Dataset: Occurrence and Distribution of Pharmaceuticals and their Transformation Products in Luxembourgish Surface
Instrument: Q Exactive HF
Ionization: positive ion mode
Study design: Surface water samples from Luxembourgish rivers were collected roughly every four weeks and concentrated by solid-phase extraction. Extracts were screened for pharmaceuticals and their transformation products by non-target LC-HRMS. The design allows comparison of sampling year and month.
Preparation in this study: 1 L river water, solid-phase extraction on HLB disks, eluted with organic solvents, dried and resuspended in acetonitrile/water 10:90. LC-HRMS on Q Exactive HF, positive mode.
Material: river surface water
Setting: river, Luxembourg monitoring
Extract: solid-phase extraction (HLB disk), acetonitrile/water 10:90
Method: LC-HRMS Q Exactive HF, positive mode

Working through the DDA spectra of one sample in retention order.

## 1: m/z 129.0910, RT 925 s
mz:69.0700 rel:100 assignment:C5H9+ (C2H4O2 lost)
mz:73.0649 rel:32 assignment:C4H9O+ (C3H4O lost)
mz:59.0494 rel:19 assignment:C3H7O+ (C4H6O lost)
mz:129.0912 rel:17 assignment:C7H13O2+ precursor
Interpretation: C7H13O2+; most likely C7H12O2 as [M+H]+. No structure assigned.

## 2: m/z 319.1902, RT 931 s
mz:319.1900 rel:100 assignment:C19H27O4+ precursor
mz:301.1800 rel:41 assignment:C19H25O3+ (H2O lost)
mz:273.1847 rel:36 assignment:C18H25O2+ (CH2O2 lost)
mz:301.1435 rel:30
mz:273.1483 rel:28 assignment:C17H21O3+ (C2H6O lost)
mz:283.1691 rel:25 assignment:C19H23O2+ (2 H2O lost)
mz:255.1748 rel:24 assignment:C18H23O+ (CH2O2 + H2O lost)
mz:107.0858 rel:17 assignment:C8H11+
mz:259.1693 rel:17 assignment:C17H23O2+ (C2H4O2 lost)
mz:255.1383 rel:16 assignment:C17H19O2+ (C2H8O2 lost)
mz:181.0499 rel:15 assignment:C9H9O4+
mz:109.1014 rel:14 assignment:C8H13+
mz:121.1014 rel:14 assignment:C9H13+
mz:81.0701 rel:14 assignment:C6H9+
mz:241.1589 rel:14 assignment:C17H21O+ (C2H6O3 lost)
mz:213.1641 rel:13 assignment:C16H21+
mz:95.0858 rel:13 assignment:C7H11+
mz:135.0807 rel:13 assignment:C9H11O+
mz:159.1173 rel:13 assignment:C12H15+
mz:137.0965 rel:13 assignment:C9H13O+
mz:119.0858 rel:13 assignment:C9H11+
mz:259.1331 rel:12 assignment:C16H19O3+ (C3H8O lost)
Interpretation: The ion is C19H27O4+.

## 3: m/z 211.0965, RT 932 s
mz:69.0336 rel:100 assignment:C4H5O+
mz:211.0963 rel:14 assignment:C11H15O4+ precursor
mz:169.1013 rel:6
mz:183.1168 rel:6
Interpretation: The ion is C11H15O4+.

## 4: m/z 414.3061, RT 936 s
mz:89.0598 rel:100 assignment:C4H9O2+
mz:59.0494 rel:23 assignment:C3H7O+
mz:147.1018 rel:23 assignment:C7H15O3+
mz:117.0911 rel:4 assignment:C6H13O2+
mz:87.0441 rel:4 assignment:C4H7O2+
Interpretation: C19H44NO8+; most likely C19H40O8 as [M+NH4]+. No structure assigned.
Structure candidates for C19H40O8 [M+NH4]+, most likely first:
  0.08 CC(CO)OCC(C)OCC(C)OCC(C)OCC(C)OCCOCCO (in silico)
  0.03 CC(O)COC(C)COC(C)COC(C)COC(C)COCCOCCO (in silico)
  0.89 other

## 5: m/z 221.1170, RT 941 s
mz:203.1069 rel:100 assignment:C13H15O2+ (H2O lost)
mz:221.1175 rel:73 assignment:C13H17O3+ precursor
mz:203.1432 rel:22
mz:161.1326 rel:21
mz:175.1484 rel:18
mz:175.1121 rel:14 assignment:C12H15O+ (CH2O2 lost)
mz:161.0962 rel:14 assignment:C11H13O+ (C2H4O2 lost)
mz:119.0856 rel:12 assignment:C9H11+
mz:133.1013 rel:11 assignment:C10H13+ (C3H4O3 lost)
mz:189.0912 rel:10
mz:147.1170 rel:10 assignment:C11H15+ (C2H2O3 lost)
mz:175.0755 rel:9 assignment:C11H11O2+ (C2H6O lost)
mz:188.0835 rel:8
mz:163.1118 rel:7
mz:147.0804 rel:7 assignment:C10H11O+ (C3H6O2 lost)
mz:107.0857 rel:7 assignment:C8H11+
mz:105.0701 rel:6 assignment:C8H9+
mz:165.0912 rel:6 assignment:C10H13O2+ (C3H4O lost)
mz:123.0805 rel:6 assignment:C8H11O+ (C5H6O2 lost)
mz:179.1432 rel:6
mz:135.0806 rel:6
mz:95.0856 rel:5 assignment:C7H11+
Interpretation: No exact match. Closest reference: Terrecyclic Acid, C=C1C(=O)CC2C3CCC(C(=O)O)C12CC3(C)C ([M+H]+ 249.1485), shifted by -28.0313 (-C2H4). That gives C13H16O3 ([M+H]+). The formula is firmer than the structure.

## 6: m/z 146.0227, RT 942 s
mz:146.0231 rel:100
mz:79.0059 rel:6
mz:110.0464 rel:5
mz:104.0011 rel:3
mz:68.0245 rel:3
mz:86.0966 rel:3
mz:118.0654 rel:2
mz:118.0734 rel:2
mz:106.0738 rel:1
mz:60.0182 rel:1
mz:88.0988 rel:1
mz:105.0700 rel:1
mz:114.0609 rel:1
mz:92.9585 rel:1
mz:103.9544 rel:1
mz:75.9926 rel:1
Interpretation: The ion is C3H5ClN5+. Possibly formed in the source.

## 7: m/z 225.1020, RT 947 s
mz:132.0446 rel:100 assignment:C8H6NO+ (C6H7N lost)
mz:225.1022 rel:40 assignment:C14H13N2O+ precursor
mz:106.0653 rel:19 assignment:C7H8N+
Interpretation: The ion is C14H13N2O+.

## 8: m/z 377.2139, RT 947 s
mz:207.0991 rel:100 assignment:C8H11N6O+
mz:177.0886 rel:62 assignment:C7H9N6+
mz:163.0729 rel:37 assignment:C6H7N6+
mz:359.1847 rel:20
mz:239.1250 rel:15 assignment:C8H19N2O6+
mz:345.1682 rel:14
mz:95.0857 rel:13 assignment:C7H11+
mz:133.1013 rel:12 assignment:C10H13+
mz:119.0859 rel:11 assignment:C9H11+
mz:313.1799 rel:11
mz:107.0856 rel:10 assignment:C8H11+
mz:283.1512 rel:10 assignment:C11H19N6O3+ (C3H10O3 lost)
mz:359.2218 rel:9
mz:341.1744 rel:9
mz:359.1477 rel:9
mz:331.1704 rel:9
mz:288.1583 rel:8
mz:121.1013 rel:8 assignment:C9H13+
mz:161.0960 rel:8
mz:283.1049 rel:7
mz:175.1118 rel:7
mz:95.0495 rel:7 assignment:C6H7O+
Interpretation: [M+H]+ of C14H28N6O6: COCN(CO)c1nc(N(COC)COC)nc(N(COC)COC)n1, or an isomer much like it.
Structure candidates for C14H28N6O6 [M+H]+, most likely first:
  0.41 COCN(CO)c1nc(N(COC)COC)nc(N(COC)COC)n1
  0.04 COCN(COC)c1nc(N(COC)COC)nc(N(COC)OC)n1
  0.55 other

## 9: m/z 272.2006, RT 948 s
mz:272.2009 rel:100 assignment:C18H26NO+ precursor
mz:216.1385 rel:53 assignment:C14H18NO+ (C4H8 lost)
mz:134.0966 rel:30 assignment:C9H12N+
mz:174.1281 rel:20 assignment:C12H16N+ (C6H10O lost)
mz:214.1594 rel:17 assignment:C15H20N+ (C3H6O lost)
mz:58.0654 rel:11 assignment:C3H8N+
mz:158.0966 rel:7 assignment:C11H12N+
mz:254.2479 rel:3
mz:254.1904 rel:3 assignment:C18H24N+ (H2O lost)
mz:99.0805 rel:2 assignment:C6H11O+
Interpretation: C18H26NO+; most likely C18H25NO as [M+H]+. No structure assigned.

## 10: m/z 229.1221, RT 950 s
mz:229.1226 rel:100 assignment:C15H17O2+ precursor
mz:211.1120 rel:47 assignment:C15H15O+ (H2O lost)
mz:183.1172 rel:45 assignment:C14H15+ (CH2O2 lost)
mz:105.0337 rel:32 assignment:C7H5O+
mz:155.0857 rel:18 assignment:C12H11+ (C3H6O2 lost)
mz:201.1277 rel:12 assignment:C14H17O+ (CO lost)
mz:91.0544 rel:12 assignment:C7H7+
mz:143.0859 rel:8 assignment:C11H11+ (C4H6O2 lost)
mz:159.0807 rel:7 assignment:C11H11O+ (C4H6O lost)
mz:97.0651 rel:7 assignment:C6H9O+
mz:169.1014 rel:6 assignment:C13H13+ (C2H4O2 lost)
mz:157.1014 rel:6 assignment:C12H13+ (C3H4O2 lost)
mz:141.0911 rel:5 assignment:C8H13O2+ (C7H4 lost)
mz:187.1120 rel:5 assignment:C13H15O+ (C2H2O lost)
mz:171.0807 rel:5 assignment:C12H11O+ (C3H6O lost)
mz:105.0701 rel:5 assignment:C8H9+
mz:173.0964 rel:5 assignment:C12H13O+ (C3H4O lost)
mz:95.0857 rel:5 assignment:C7H11+
mz:85.0649 rel:4 assignment:C5H9O+
mz:185.1329 rel:4 assignment:C14H17+ (CO2 lost)
mz:185.0963 rel:4 assignment:C13H13O+ (C2H4O lost)
mz:173.0600 rel:3 assignment:C11H9O2+ (C4H8 lost)
Interpretation: The ion is C15H17O2+.

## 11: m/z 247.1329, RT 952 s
mz:247.1325 rel:100 assignment:C15H19O3+ precursor
mz:201.1278 rel:53 assignment:C14H17O+ (CH2O2 lost)
mz:229.1226 rel:39 assignment:C15H17O2+ (H2O lost)
mz:187.1484 rel:32
mz:229.1589 rel:26
mz:205.1591 rel:25
mz:183.1171 rel:25 assignment:C14H15+ (CH2O2 + H2O lost)
mz:187.1121 rel:24 assignment:C13H15O+ (C2H4O2 lost)
mz:173.0963 rel:23 assignment:C12H13O+ (C3H6O2 lost)
mz:105.0338 rel:22 assignment:C7H5O+
mz:95.0856 rel:20 assignment:C7H11+
mz:173.1328 rel:20 assignment:C13H17+ (C2H2O3 lost)
mz:159.1171 rel:19 assignment:C12H15+ (C3H4O3 lost)
mz:91.0543 rel:16 assignment:C7H7+
mz:145.1015 rel:14 assignment:C11H13+
mz:205.1230 rel:14 assignment:C13H17O2+ (C2H2O lost)
mz:201.1641 rel:13
mz:159.0807 rel:13 assignment:C11H11O+ (C4H8O2 lost)
mz:215.0892 rel:13
mz:105.0701 rel:12 assignment:C8H9+
mz:157.1015 rel:12 assignment:C12H13+ (C3H6O3 lost)
mz:119.0856 rel:12 assignment:C9H11+
Interpretation: The ion is C15H19O3+.

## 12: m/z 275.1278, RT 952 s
mz:275.1267 rel:100 assignment:C16H19O4+ precursor
mz:229.1224 rel:72 assignment:C15H17O2+ (CH2O2 lost)
mz:105.0337 rel:63 assignment:C7H5O+
mz:257.1540 rel:44
mz:229.1586 rel:34
mz:201.1277 rel:29 assignment:C14H17O+ (C2H2O3 lost)
mz:211.1120 rel:26 assignment:C15H15O+ (CH2O2 + H2O lost)
mz:257.1901 rel:25
mz:257.1173 rel:23 assignment:C16H17O3+ (H2O lost)
mz:215.1435 rel:22
mz:183.1172 rel:21 assignment:C14H15+ (C2H4O4 lost)
mz:173.1326 rel:18 assignment:C13H17+
mz:111.0807 rel:18 assignment:C7H11O+
mz:215.1071 rel:18 assignment:C14H15O2+ (C2H4O2 lost)
mz:95.0855 rel:17 assignment:C7H11+
mz:91.0544 rel:16 assignment:C7H7+
mz:231.1129 rel:15
mz:159.1176 rel:15 assignment:C12H15+
mz:187.1120 rel:14 assignment:C13H15O+ (C3H4O3 lost)
mz:147.1171 rel:14 assignment:C11H15+
mz:211.1483 rel:14
mz:119.0859 rel:13 assignment:C9H11+
Interpretation: The ion is C16H19O4+.

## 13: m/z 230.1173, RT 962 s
mz:213.0913 rel:100 assignment:C14H13O2+ (NH3 lost)
mz:230.1169 rel:30 assignment:C14H16NO2+ precursor
mz:157.1015 rel:12 assignment:C12H13+ (C2H3NO2 lost)
mz:185.0963 rel:7 assignment:C13H13O+ (CH3NO lost)
mz:98.0603 rel:4 assignment:C5H8NO+
mz:91.0544 rel:4 assignment:C7H7+
Interpretation: The ion is C14H16NO2+.

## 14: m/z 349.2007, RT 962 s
mz:349.2021 rel:100 assignment:C20H29O5+ precursor
mz:285.1855 rel:26 assignment:C19H25O2+ (CH2O2 + H2O lost)
mz:331.1897 rel:26 assignment:C20H27O4+ (H2O lost)
mz:151.0759 rel:14 assignment:C9H11O2+
mz:313.1797 rel:14 assignment:C20H25O3+ (2 H2O lost)
mz:303.1953 rel:13 assignment:C19H27O3+ (CH2O2 lost)
mz:135.0806 rel:10 assignment:C9H11O+
mz:121.1014 rel:9 assignment:C9H13+
mz:317.1735 rel:8
mz:95.0856 rel:8 assignment:C7H11+
mz:331.1537 rel:8
mz:123.0805 rel:8 assignment:C8H11O+
mz:137.0964 rel:7 assignment:C9H13O+
mz:159.1173 rel:7 assignment:C12H15+
mz:208.0992 rel:7
mz:271.1690 rel:6 assignment:C18H23O2+ (C2H6O3 lost)
mz:267.1754 rel:6 assignment:C19H23O+ (CH6O4 lost)
mz:289.1796 rel:6 assignment:C18H25O3+ (C2H4O2 lost)
mz:119.0855 rel:6 assignment:C9H11+
mz:285.1488 rel:6 assignment:C18H21O3+ (C2H8O2 lost)
mz:83.0492 rel:6 assignment:C5H7O+
mz:239.1797 rel:6 assignment:C18H23+
Interpretation: The ion is C20H29O5+.

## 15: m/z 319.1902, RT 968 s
mz:319.1895 rel:100 assignment:C19H27O4+ precursor
mz:301.1800 rel:50 assignment:C19H25O3+ (H2O lost)
mz:273.1848 rel:37 assignment:C18H25O2+ (CH2O2 lost)
mz:283.1691 rel:24 assignment:C19H23O2+ (2 H2O lost)
mz:259.1697 rel:24 assignment:C17H23O2+ (C2H4O2 lost)
mz:301.1433 rel:24
mz:273.1483 rel:23 assignment:C17H21O3+ (C2H6O lost)
mz:89.0599 rel:23
mz:255.1746 rel:19 assignment:C18H23O+ (CH2O2 + H2O lost)
mz:121.1013 rel:19 assignment:C9H13+
mz:95.0857 rel:19 assignment:C7H11+
mz:107.0856 rel:16 assignment:C8H11+
mz:301.2161 rel:16
mz:119.0858 rel:15 assignment:C9H11+
mz:241.1588 rel:15 assignment:C17H21O+ (C2H6O3 lost)
mz:133.1014 rel:14 assignment:C10H13+
mz:159.1172 rel:14 assignment:C12H15+
mz:173.1328 rel:13 assignment:C13H17+
mz:81.0700 rel:13 assignment:C6H9+
mz:147.1172 rel:13 assignment:C11H15+
mz:123.0807 rel:13 assignment:C8H11O+
mz:185.1329 rel:13 assignment:C14H17+
Interpretation: The ion is C19H27O4+.

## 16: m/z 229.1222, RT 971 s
mz:229.1226 rel:100 assignment:C15H17O2+ precursor
mz:211.1120 rel:59 assignment:C15H15O+ (H2O lost)
mz:183.1172 rel:49 assignment:C14H15+ (CH2O2 lost)
mz:105.0337 rel:40 assignment:C7H5O+
mz:155.0858 rel:19 assignment:C12H11+ (C3H6O2 lost)
mz:201.1277 rel:17 assignment:C14H17O+ (CO lost)
mz:91.0544 rel:14 assignment:C7H7+
mz:143.0858 rel:11 assignment:C11H11+ (C4H6O2 lost)
mz:169.1015 rel:10 assignment:C13H13+ (C2H4O2 lost)
mz:159.0807 rel:9 assignment:C11H11O+ (C4H6O lost)
mz:187.1118 rel:9 assignment:C13H15O+ (C2H2O lost)
mz:95.0857 rel:8 assignment:C7H11+
mz:173.0965 rel:8 assignment:C12H13O+ (C3H4O lost)
mz:97.0649 rel:8 assignment:C6H9O+
mz:157.1014 rel:8 assignment:C12H13+ (C3H4O2 lost)
mz:105.0702 rel:7 assignment:C8H9+
mz:141.0910 rel:7 assignment:C8H13O2+ (C7H4 lost)
mz:171.0805 rel:6 assignment:C12H11O+ (C3H6O lost)
mz:185.1329 rel:6 assignment:C14H17+ (CO2 lost)
mz:173.0600 rel:6 assignment:C11H9O2+ (C4H8 lost)
mz:85.0649 rel:6 assignment:C5H9O+
mz:129.0702 rel:5 assignment:C10H9+
Interpretation: The ion is C15H17O2+.

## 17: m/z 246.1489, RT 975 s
mz:111.0806 rel:100 assignment:C7H11O+
mz:136.0760 rel:100 assignment:C8H10NO+
mz:246.1487 rel:27 assignment:C15H20NO2+ precursor
mz:186.1281 rel:25 assignment:C13H16N+ (C2H4O2 lost)
mz:204.1386 rel:10 assignment:C13H18NO+ (C2H2O lost)
mz:93.0702 rel:5 assignment:C7H9+
mz:118.0653 rel:5 assignment:C8H8N+
Interpretation: C15H20NO2+; most likely C15H19NO2 as [M+H]+. No structure assigned.
Structure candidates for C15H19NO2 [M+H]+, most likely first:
  0.17 N-acetyl-N-phenylcyclohexanecarboxamide, CC(=O)N(C(=O)C1CCCCC1)c1ccccc1
  0.05 N-(2-acetylphenyl)cyclohexanecarboxamide, CC(=O)c1ccccc1NC(=O)C1CCCCC1
  0.78 other

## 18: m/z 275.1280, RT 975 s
mz:275.1274 rel:100 assignment:C16H19O4+ precursor
mz:229.1227 rel:50 assignment:C15H17O2+ (CH2O2 lost)
mz:257.1532 rel:44
mz:105.0338 rel:40 assignment:C7H5O+
mz:257.1169 rel:33 assignment:C16H17O3+ (H2O lost)
mz:229.1590 rel:30
mz:215.1435 rel:27
mz:211.1121 rel:25 assignment:C15H15O+ (CH2O2 + H2O lost)
mz:146.0602 rel:23
mz:183.1171 rel:21 assignment:C14H15+ (C2H4O4 lost)
mz:215.1070 rel:21 assignment:C14H15O2+ (C2H4O2 lost)
mz:201.1277 rel:21 assignment:C14H17O+ (C2H2O3 lost)
mz:257.1904 rel:20
mz:261.0764 rel:20
mz:187.1118 rel:17 assignment:C13H15O+ (C3H4O3 lost)
mz:95.0857 rel:16 assignment:C7H11+
mz:159.1172 rel:16 assignment:C12H15+
mz:173.1328 rel:15 assignment:C13H17+
mz:211.1486 rel:14
mz:107.0858 rel:14 assignment:C8H11+
mz:173.0966 rel:14 assignment:C12H13O+
mz:145.1015 rel:14 assignment:C11H13+
Interpretation: The ion is C16H19O4+.

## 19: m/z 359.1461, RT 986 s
mz:327.1205 rel:100 assignment:C17H20NaO5+ (CH4O lost)
mz:359.1466 rel:68 assignment:C18H24NaO6+ precursor
mz:341.1748 rel:25
mz:341.2112 rel:20
mz:323.2010 rel:11
mz:135.0804 rel:10 assignment:C9H11O+
mz:95.0856 rel:10 assignment:C7H11+
mz:159.1172 rel:9 assignment:C12H15+
mz:327.1585 rel:9
mz:133.1012 rel:9 assignment:C10H13+
mz:107.0857 rel:8 assignment:C8H11+
mz:173.1324 rel:8 assignment:C13H17+
mz:145.1014 rel:8 assignment:C11H13+
mz:121.1014 rel:8 assignment:C9H13+
mz:123.0805 rel:8 assignment:C8H11O+
mz:109.0650 rel:7 assignment:C7H9O+
mz:313.2163 rel:7
mz:295.2059 rel:7
mz:81.0700 rel:7 assignment:C6H9+
mz:171.1171 rel:7 assignment:C13H15+
mz:299.1649 rel:6
mz:105.0702 rel:6 assignment:C8H9+
Interpretation: C18H24NaO6+; most likely C18H24O6 as [M+Na]+. No structure assigned.

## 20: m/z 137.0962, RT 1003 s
mz:137.0963 rel:100 assignment:C9H13O+ precursor
mz:109.1014 rel:42 assignment:C8H13+ (CO lost)
mz:67.0544 rel:32 assignment:C5H7+ (C4H6O lost)
mz:95.0857 rel:17 assignment:C7H11+ (C2H2O lost)
mz:81.0700 rel:14 assignment:C6H9+ (C3H4O lost)
mz:109.0651 rel:6 assignment:C7H9O+ (C2H4 lost)
mz:119.0857 rel:5 assignment:C9H11+ (H2O lost)
mz:93.0701 rel:5 assignment:C7H9+ (C2H4O lost)
mz:95.0493 rel:5 assignment:C6H7O+ (C3H6 lost)
mz:107.0857 rel:4 assignment:C8H11+ (CH2O lost)
mz:122.0727 rel:4
mz:55.0546 rel:4 assignment:C4H7+ (C5H6O lost)
mz:91.0545 rel:4 assignment:C7H7+ (C2H6O lost)
mz:69.0701 rel:3 assignment:C5H9+ (C4H4O lost)
mz:79.0543 rel:2 assignment:C6H7+ (C3H6O lost)
Interpretation: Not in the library, but it fragments like FA 9:2 offset by -18.0106 = -H2O. Ion formula C9H13O+. Most simply water lost: an anhydro form, or an in-source dehydration ion of the same compound, position undetermined. The link is tentative.

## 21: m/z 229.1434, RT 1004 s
mz:137.0963 rel:100 assignment:C9H13O+ (C3H8O3 lost)
mz:169.1225 rel:94 assignment:C10H17O2+ (C2H4O2 lost)
mz:109.1014 rel:92 assignment:C8H13+
mz:229.1413 rel:58 assignment:C12H21O4+ precursor
mz:211.1119 rel:32
mz:165.0913 rel:29 assignment:C10H13O2+ (C2H8O2 lost)
mz:183.1171 rel:27
mz:201.1278 rel:23
mz:119.0857 rel:21 assignment:C9H11+
mz:211.1481 rel:18
mz:171.1171 rel:14
mz:173.1326 rel:14
mz:169.1013 rel:13
mz:179.1070 rel:13 assignment:C11H15O2+ (CH6O2 lost)
mz:95.0857 rel:13 assignment:C7H11+
mz:187.1120 rel:13
mz:173.0963 rel:11
mz:145.1015 rel:11 assignment:C11H13+ (CH8O4 lost)
mz:159.0808 rel:10 assignment:C11H11O+ (CH10O3 lost)
mz:157.1013 rel:10 assignment:C12H13+ (H8O4 lost)
mz:187.0757 rel:9
mz:185.1325 rel:9
Interpretation: C12H21O4+; most likely C12H20O4 as [M+H]+. No structure assigned.

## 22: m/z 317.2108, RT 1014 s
mz:317.2111 rel:100 assignment:C20H29O3+ precursor
mz:299.2009 rel:47 assignment:C20H27O2+ (H2O lost)
mz:299.1642 rel:34
mz:271.1696 rel:32 assignment:C18H23O2+ (C2H6O lost)
mz:257.1554 rel:22
mz:229.1340 rel:21
mz:107.0856 rel:21 assignment:C8H11+
mz:285.1506 rel:20
mz:303.0693 rel:19
mz:95.0858 rel:18 assignment:C7H11+
mz:281.1896 rel:17 assignment:C20H25O+ (2 H2O lost)
mz:271.2053 rel:17 assignment:C19H27O+ (CH2O2 lost)
mz:147.1172 rel:16 assignment:C11H15+
mz:257.1899 rel:15 assignment:C18H25O+ (C2H4O2 lost)
mz:201.1281 rel:14 assignment:C14H17O+
mz:109.1014 rel:14 assignment:C8H13+
mz:159.1169 rel:14 assignment:C12H15+
mz:145.1014 rel:14 assignment:C11H13+
mz:135.0805 rel:13 assignment:C9H11O+
mz:253.1596 rel:13 assignment:C18H21O+ (C2H8O2 lost)
mz:197.1327 rel:13 assignment:C15H17+
mz:119.0858 rel:13 assignment:C9H11+
Interpretation: The ion is C20H29O3+.

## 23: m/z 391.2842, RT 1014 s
mz:149.0235 rel:100 assignment:C8H5O3+
mz:373.1998 rel:83
mz:359.2198 rel:40
mz:373.2378 rel:31
mz:329.2089 rel:30
mz:159.1170 rel:28 assignment:C12H15+
mz:95.0858 rel:28 assignment:C7H11+
mz:107.0857 rel:28 assignment:C8H11+
mz:109.1014 rel:25 assignment:C8H13+
mz:359.1837 rel:25
mz:121.1013 rel:24 assignment:C9H13+
mz:69.0701 rel:24 assignment:C5H9+
mz:81.0700 rel:23 assignment:C6H9+
mz:373.1627 rel:23
mz:133.1012 rel:23 assignment:C10H13+
mz:355.1896 rel:22
mz:135.1171 rel:22 assignment:C10H15+
mz:57.0701 rel:21 assignment:C4H9+
mz:175.1119 rel:21 assignment:C12H15O+
mz:355.2260 rel:20
mz:93.0700 rel:20 assignment:C7H9+
mz:123.0803 rel:20 assignment:C8H11O+
Interpretation: The ion is C24H39O4+.

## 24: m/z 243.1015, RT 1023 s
mz:105.0337 rel:100 assignment:C7H5O+
mz:215.1069 rel:29 assignment:C14H15O2+ (CO lost)
mz:243.1016 rel:12 assignment:C15H15O3+ precursor
mz:197.0965 rel:12 assignment:C14H13O+ (CH2O2 lost)
mz:171.1170 rel:11 assignment:C13H15+ (C2O3 lost)
mz:169.1014 rel:8 assignment:C13H13+ (C2H2O3 lost)
mz:187.1120 rel:7 assignment:C13H15O+ (C2O2 lost)
mz:173.0600 rel:7 assignment:C11H9O2+ (C4H6O lost)
mz:95.0857 rel:5 assignment:C7H11+
mz:143.0858 rel:5 assignment:C11H11+
Interpretation: The ion is C15H15O3+.

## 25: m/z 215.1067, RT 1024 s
mz:169.1014 rel:100 assignment:C13H13+ (CH2O2 lost)
mz:215.1070 rel:72 assignment:C14H15O2+ precursor
mz:197.0964 rel:65 assignment:C14H13O+ (H2O lost)
mz:155.0705 rel:64
mz:105.0337 rel:50 assignment:C7H5O+
mz:171.1171 rel:49 assignment:C13H15+ (CO2 lost)
mz:187.1120 rel:41 assignment:C13H15O+ (CO lost)
mz:143.0858 rel:32 assignment:C11H11+ (C3H4O2 lost)
mz:91.0543 rel:13 assignment:C7H7+
mz:129.0700 rel:12 assignment:C10H9+ (C4H6O2 lost)
mz:173.0964 rel:11 assignment:C12H13O+ (C2H2O lost)
mz:93.0700 rel:9 assignment:C7H9+
mz:145.1013 rel:8 assignment:C11H13+ (C3H2O2 lost)
mz:159.1171 rel:8 assignment:C12H15+ (C2O2 lost)
mz:197.1327 rel:7
mz:141.0700 rel:7 assignment:C11H9+ (C3H6O2 lost)
mz:179.0856 rel:7 assignment:C14H11+ (2 H2O lost)
mz:137.0598 rel:6 assignment:C8H9O2+ (C6H6 lost)
mz:109.0650 rel:6 assignment:C7H9O+
mz:173.1326 rel:6
mz:159.0806 rel:5 assignment:C11H11O+ (C3H4O lost)
mz:187.1487 rel:5
Interpretation: The ion is C14H15O2+.
Structure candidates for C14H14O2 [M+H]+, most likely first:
  0.07 4-methyl-2-phenyl-3-prop-2-enyl-2H-furan-5-one, C=CCC1=C(C)C(=O)OC1c1ccccc1
  0.03 3-phenyl-4,5,6,7-tetrahydro-3H-2-benzofuran-1-one, O=C1OC(c2ccccc2)C2=C1CCCC2
  0.90 other
